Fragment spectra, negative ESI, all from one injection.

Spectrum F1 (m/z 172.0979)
172.0982;100 [C8H14NO3- (precursor)]  85.0295;94 [C4H5O2- loss of C4H9NO]  84.0819;34 [C5H10N- loss of C3H4O3]  86.0613;15 [C4H8NO- loss of C4H6O2]  57.0343;15 [C3H5O-]
Annotation: C8H14NO3-; most likely C8H15NO3 as [M-H]-. No structure assigned. Confidence 0.99. RT 9.0 min. Energy setting: 37.
Structure candidates for C8H15NO3 [M-H]-, most likely first: CC(C)(C(=O)O)N1CCOCC1 (0.33); something else (0.67)

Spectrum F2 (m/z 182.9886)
112.9856;100 [C2F3O2- loss of CHF3]  68.9958;66 [CF3-]
Annotation: Composition C3HF6O2-; not identified further. Confidence 0.97. RT 9.1 min. Energy setting: 37.

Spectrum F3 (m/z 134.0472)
134.0472;100 [C5H4N5- (precursor)]  107.0364;27 [C4H3N4- loss of HCN]  92.0253;6 [C4H2N3- loss of CH2N2]
Annotation: Composition C5H4N5-; not identified further. Confidence 1.00. RT 9.1 min. Energy setting: 37.

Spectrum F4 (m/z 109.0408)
67.0301;100 [C3H3N2- loss of C2H2O]  109.0408;22 [C5H5N2O- (precursor)]  82.0299;11 [C4H4NO- loss of HCN]  72.8951;11
Annotation: C5H5N2O-; most likely C5H6N2O as [M-H]-. No structure assigned. Confidence 0.99. RT 9.3 min. Energy setting: 37.
Structure candidates for C5H6N2O [M-H]-, most likely first: 1-Acetylimidazole, CC(=O)n1ccnc1 (0.27); something else (0.73)

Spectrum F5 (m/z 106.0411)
106.0411;100 [C5H4N3- (precursor)]  65.0144;23 [C3HN2- loss of C2H3N]  79.0301;7 [C4H3N2- loss of HCN]  64.0188;4 [C4H2N- loss of CH2N2]  72.0871;4  72.0837;4
91.8812;3
Annotation: C5H4N3-; most likely C5H5N3 as [M-H]-. No structure assigned. Confidence 0.95. RT 9.3 min. Energy setting: 37.

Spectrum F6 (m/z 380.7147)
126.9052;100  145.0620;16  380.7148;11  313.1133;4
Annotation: Unassigned. RT 9.4 min. Energy setting: 37.

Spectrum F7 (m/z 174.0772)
102.0562;100 [C4H8NO2- loss of C3H4O2]  75.0089;5 [C2H3O3- loss of C5H9NO]
Annotation: C7H12NO4-; most likely C7H13NO4 as [M-H]-. No structure assigned. Confidence 0.98. RT 9.4 min. Energy setting: 37.

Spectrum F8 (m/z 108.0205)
90.0098;100 [C4N3- loss of H2O]  108.0205;43 [C4H2N3O- (precursor)]  66.0349;18  65.0144;13 [C3HN2- loss of HNCO]  72.0645;11  75.9361;8
Annotation: C4H2N3O-; most likely C4H3N3O as [M-H]-. No structure assigned. Confidence 0.98. RT 9.4 min. Energy setting: 37.
Structure candidates for C4H3N3O [M-H]-, most likely first: 2-[amino(hydroxy)methylidene]propanedinitrile, N#CC(C#N)=C(N)O (0.20); N#CCC(C#N)=NO (in silico) (0.11); 2-[(hydroxyamino)methylidene]propanedinitrile, N#CC(C#N)=CNO (0.07); something else (0.62)

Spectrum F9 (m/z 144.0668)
58.0297;100 [C2H4NO- loss of C4H6O2]  102.0559;30 [C4H8NO2- loss of C2H2O]  82.0299;21 [C4H4NO- loss of C2H6O2]  117.0207;21
Annotation: C6H10NO3-; most likely C6H11NO3 as [M-H]-. No structure assigned. Confidence 0.99. RT 9.4 min. Energy setting: 37.
Structure candidates for C6H11NO3 [M-H]-, most likely first: 4-acetamidobutanoate, CC(=O)NCCCC(=O)O (0.31); 3-acetamidobutanoic acid, CC(=O)NC(C)CC(=O)O (0.12); 2-acetamidobutanoic acid, CCC(NC(C)=O)C(=O)O (0.06); something else (0.51)

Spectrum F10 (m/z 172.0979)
85.0296;100 [C4H5O2- loss of C4H9NO]  172.0982;92 [C8H14NO3- (precursor)]  84.0820;35 [C5H10N- loss of C3H4O3]  86.0611;20 [C4H8NO- loss of C4H6O2]  104.0353;16 [C3H6NO3- loss of C5H8]  57.0343;7 [C3H5O-]
Annotation: C8H14NO3-; most likely C8H15NO3 as [M-H]-. No structure assigned. Confidence 0.98. RT 9.4 min. Energy setting: 37.
Structure candidates for C8H15NO3 [M-H]-, most likely first: CC(C)(C(=O)O)N1CCOCC1 (0.33); something else (0.67)

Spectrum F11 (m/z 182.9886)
112.9856;100 [C2F3O2- loss of CHF3]  68.9958;74 [CF3-]
Annotation: Composition C3HF6O2-; not identified further. Confidence 0.92. RT 9.5 min. Energy setting: 37.

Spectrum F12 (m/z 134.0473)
134.0470;100 [C5H4N5- (precursor)]  107.0363;32 [C4H3N4- loss of HCN]  92.0253;6 [C4H2N3- loss of CH2N2]  65.0143;3 [C3HN2- loss of C2H3N3]  112.0361;3
Annotation: Composition C5H4N5-; not identified further. Confidence 1.00. RT 9.6 min. Energy setting: 37.

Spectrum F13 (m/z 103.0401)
59.0137;100 [C2H3O2- loss of C2H4O]  103.0400;11 [C4H7O3- (precursor)]
Annotation: Composition C4H7O3-; not identified further. Confidence 1.00. RT 9.7 min. Energy setting: 37.

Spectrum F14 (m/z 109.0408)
67.0302;100 [C3H3N2- loss of C2H2O]  109.0403;65 [C5H5N2O- (precursor)]  82.0296;13 [C4H4NO- loss of HCN]  50.0032;11 [C3N- loss of C2H5NO]  91.0126;10  83.9806;9
Annotation: C5H5N2O-; most likely C5H6N2O as [M-H]-. No structure assigned. Confidence 0.97. RT 9.7 min. Energy setting: 37.
Structure candidates for C5H6N2O [M-H]-, most likely first: N-[(Z)-2-cyanoethenyl]acetamide, CC(=O)NC=CC#N (0.15); N-(1-cyanoethenyl)acetamide, C=C(C#N)NC(C)=O (0.12); 1-Acetylimidazole, CC(=O)n1ccnc1 (0.04); something else (0.69)

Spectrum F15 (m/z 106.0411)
106.0411;100 [C5H4N3- (precursor)]  65.0146;18 [C3HN2- loss of C2H3N]  70.9586;13  79.0301;10 [C4H3N2- loss of HCN]
Annotation: C5H4N3-; most likely C5H5N3 as [M-H]-. No structure assigned. Confidence 0.93. RT 9.7 min. Energy setting: 37.
Structure candidates for C5H5N3 [M-H]-, most likely first: 5H-imidazo[1,2-b]pyrazole, c1cn2[nH]ccc2n1 (0.07); 3-methyl-1,2,4-triazacyclohepta-2,4,6,7-tetraene, CC1=NN=C=CC=N1 (0.05); 5-methyl-1H-pyrazole-3-carbonitrile, Cc1cc(C#N)n[nH]1 (0.04); something else (0.84)

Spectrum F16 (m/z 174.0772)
102.0561;100 [C4H8NO2- loss of C3H4O2]  75.0089;5 [C2H3O3- loss of C5H9NO]
Annotation: C7H12NO4-; most likely C7H13NO4 as [M-H]-. No structure assigned. Class: Carboxylic acids and derivatives. Confidence 0.98. RT 9.8 min. Energy setting: 37.

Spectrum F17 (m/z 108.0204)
90.0097;100 [C4N3- loss of H2O]  66.0347;32  108.0204;31 [C4H2N3O- (precursor)]  65.0144;15 [C3HN2- loss of HNCO]  68.0018;8  104.8572;8
76.8994;7  64.0065;7
Annotation: C4H2N3O-; most likely C4H3N3O as [M-H]-. No structure assigned. Confidence 0.97. RT 9.8 min. Energy setting: 37.
Structure candidates for C4H3N3O [M-H]-, most likely first: 2-[amino(hydroxy)methylidene]propanedinitrile, N#CC(C#N)=C(N)O (0.20); N#CCC(C#N)=NO (in silico) (0.11); 2-[(hydroxyamino)methylidene]propanedinitrile, N#CC(C#N)=CNO (0.07); something else (0.62)

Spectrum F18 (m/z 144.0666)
58.0296;100 [C2H4NO- loss of C4H6O2]  102.0560;65 [C4H8NO2- loss of C2H2O]  144.0670;20 [C6H10NO3- (precursor)]  117.0208;16  98.9758;15  85.0839;15
52.0547;14
Annotation: C6H10NO3-; most likely C6H11NO3 as [M-H]-. No structure assigned. Confidence 0.98. RT 9.8 min. Energy setting: 37.
Structure candidates for C6H11NO3 [M-H]-, most likely first: 4-acetamidobutanoate, CC(=O)NCCCC(=O)O (0.30); 3-acetamidobutanoic acid, CC(=O)NC(C)CC(=O)O (0.12); 2-acetamidobutanoic acid, CCC(NC(C)=O)C(=O)O (0.06); something else (0.52)

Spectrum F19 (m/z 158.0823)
72.0455;100 [C3H6NO- loss of C4H6O2]  86.0612;49 [C4H8NO- loss of C3H4O2]  158.0827;45 [C7H12NO3- (precursor)]  131.0365;39  122.1518;21  119.0371;21
65.0146;20
Annotation: C7H12NO3-; most likely C7H13NO3 as [M-H]-. No structure assigned. Confidence 0.94. RT 9.8 min. Energy setting: 37.

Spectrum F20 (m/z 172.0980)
85.0295;100 [C4H5O2- loss of C4H9NO]  172.0982;77 [C8H14NO3- (precursor)]  84.0819;25 [C5H10N- loss of C3H4O3]  86.0614;18 [C4H8NO- loss of C4H6O2]  104.0354;16 [C3H6NO3- loss of C5H8]  57.0344;9 [C3H5O-]
Annotation: C8H14NO3-; most likely C8H15NO3 as [M-H]-. No structure assigned. Confidence 0.98. RT 9.8 min. Energy setting: 37.
Structure candidates for C8H15NO3 [M-H]-, most likely first: CC(C)(C(=O)O)N1CCOCC1 (0.33); something else (0.67)

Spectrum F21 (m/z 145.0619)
127.0514;100 [C5H7N2O2- loss of H2O]  145.0621;70 [C5H9N2O3- (precursor)]  84.0455;40 [C4H6NO- loss of CH3NO2]  128.0355;36 [C5H6NO3- loss of NH3]  74.0248;23 [C2H4NO2- loss of C3H5NO]  109.0408;21 [C5H5N2O- loss of 2 H2O]
101.0720;17 [C4H9N2O- loss of CO2]  125.0356;12  82.0297;12  72.0092;8 [C2H2NO2- loss of C3H7NO]  58.0296;4 [C2H4NO- loss of C3H5NO2]
Annotation: Glutamine, C5H10N2O3, [M-H]-, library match (level 2). SMILES N=C(O)CCC(N)C(=O)O The isomer Ala-gly (CC(N)C(=O)NCC(=O)O) fits about as well. RT 9.9 min. Energy setting: 37.

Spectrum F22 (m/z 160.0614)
59.0136;100 [C2H3O2-]  74.0247;30 [C2H4NO2- loss of C4H6O2]  71.9865;16  160.0626;9 [C6H10NO4- (precursor)]  151.9403;8
Annotation: Composition C6H10NO4-; not identified further. Confidence 0.98. RT 10.1 min. Energy setting: 37.

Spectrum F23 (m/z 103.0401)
59.0137;100 [C2H3O2- loss of C2H4O]  103.0403;6 [C4H7O3- (precursor)]
Annotation: Composition C4H7O3-; not identified further. Confidence 1.00. RT 10.1 min. Energy setting: 37.

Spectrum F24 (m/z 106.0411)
106.0411;100 [C5H4N3- (precursor)]  65.0144;21 [C3HN2- loss of C2H3N]  79.0303;9 [C4H3N2- loss of HCN]  67.9123;2  84.9255;2  50.0286;2
100.1325;2
Annotation: C5H4N3-; most likely C5H5N3 as [M-H]-. No structure assigned. Confidence 0.97. RT 10.1 min. Energy setting: 37.

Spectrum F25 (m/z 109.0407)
67.0303;100 [C3H3N2- loss of C2H2O]  109.0406;34 [C5H5N2O- (precursor)]  82.0299;12 [C4H4NO- loss of HCN]  89.0869;10  106.9678;8
Annotation: C5H5N2O-; most likely C5H6N2O as [M-H]-. No structure assigned. Confidence 0.99. RT 10.2 min. Energy setting: 37.
Structure candidates for C5H6N2O [M-H]-, most likely first: 1-Acetylimidazole, CC(=O)n1ccnc1 (0.27); something else (0.73)

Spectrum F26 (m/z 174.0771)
102.0561;100 [C4H8NO2- loss of C3H4O2]  75.0087;5 [C2H3O3- loss of C5H9NO]
Annotation: C7H12NO4-; most likely C7H13NO4 as [M-H]-. No structure assigned. Confidence 0.98. RT 10.2 min. Energy setting: 37.

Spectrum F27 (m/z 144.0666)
58.0297;100 [C2H4NO- loss of C4H6O2]  102.0562;63 [C4H8NO2- loss of C2H2O]  117.0213;15  109.0468;12  78.0259;11
Annotation: C6H10NO3-; most likely C6H11NO3 as [M-H]-. No structure assigned. Confidence 0.99. RT 10.2 min. Energy setting: 37.
Structure candidates for C6H11NO3 [M-H]-, most likely first: 4-acetamidobutanoate, CC(=O)NCCCC(=O)O (0.31); 3-acetamidobutanoic acid, CC(=O)NC(C)CC(=O)O (0.12); 2-acetamidobutanoic acid, CCC(NC(C)=O)C(=O)O (0.06); something else (0.51)

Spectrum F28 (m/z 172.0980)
85.0296;100 [C4H5O2- loss of C4H9NO]  172.0983;93 [C8H14NO3- (precursor)]  84.0821;30 [C5H10N- loss of C3H4O3]  86.0612;14 [C4H8NO- loss of C4H6O2]  57.0344;13 [C3H5O-]  104.0357;7 [C3H6NO3- loss of C5H8]
Annotation: C8H14NO3-; most likely C8H15NO3 as [M-H]-. No structure assigned. Confidence 0.99. RT 10.3 min. Energy setting: 37.
Structure candidates for C8H15NO3 [M-H]-, most likely first: CC(C)(C(=O)O)N1CCOCC1 (0.33); something else (0.67)

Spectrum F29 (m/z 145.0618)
127.0515;100 [C5H7N2O2- loss of H2O]  145.0618;85 [C5H9N2O3- (precursor)]  128.0356;55 [C5H6NO3- loss of NH3]  84.0456;46 [C4H6NO- loss of CH3NO2]  109.0407;36 [C5H5N2O- loss of 2 H2O]  74.0246;26 [C2H4NO2- loss of C3H5NO]
101.0720;21 [C4H9N2O- loss of CO2]  125.0360;14  82.0299;14  58.0296;8 [C2H4NO- loss of C3H5NO2]  72.0090;7 [C2H2NO2- loss of C3H7NO]  86.0246;5
99.0563;4
Annotation: Neutral formula C5H10N2O3 ([M-H]-); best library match Glutamine, SMILES N=C(O)CCC(N)C(=O)O. The spectrum does not separate it from Ala-gly (CC(N)C(=O)NCC(=O)O). RT 10.3 min. Energy setting: 37.

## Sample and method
Source: Mus musculus
Instrument: Thermo Q Exactive Plus Orbitrap
Material: primary hepatocytes
Treatment: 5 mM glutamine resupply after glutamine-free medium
Time: 60 min after glutamine
Genotype: GLS2 knockout
This injection: chromatography: Other; HILICpak VT50 2D column (150 mm x 2.0 mm, 5 µm particle size, Shodex, Japan)
Title: GLS2KO vs WT mouse hepatocytes
Accession: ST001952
